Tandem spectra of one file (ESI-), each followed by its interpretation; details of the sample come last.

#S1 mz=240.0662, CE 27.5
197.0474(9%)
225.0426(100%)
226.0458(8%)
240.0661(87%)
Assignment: Likely formula C14H11NO3 ([M-H]-, ion C14H10NO3-). Estimated probability 0.99.
Assigned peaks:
240.0661: C14H10NO3- (precursor)
225.0426: C13H7NO3-•

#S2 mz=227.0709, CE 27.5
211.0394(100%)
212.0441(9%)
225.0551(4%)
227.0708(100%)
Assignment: Likely formula C14H12O3 ([M-H]-, ion C14H11O3-). Estimated probability 0.98.
Assigned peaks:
227.0708: C14H11O3- (precursor)
211.0394: C13H7O3- loss of CH4

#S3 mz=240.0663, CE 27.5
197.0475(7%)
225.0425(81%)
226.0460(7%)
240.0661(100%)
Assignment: Likely formula C14H11NO3 ([M-H]-, ion C14H10NO3-). Estimated probability 0.99.
Assigned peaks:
240.0661: C14H10NO3- (precursor)
225.0425: C13H7NO3-•

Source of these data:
Species named by the depositors: Citrus trifoliata
Mass spectrometer: Q Exactive
Dataset: Reference metabolome of Citrus trifoliata, several tissues, redundant spectra removed
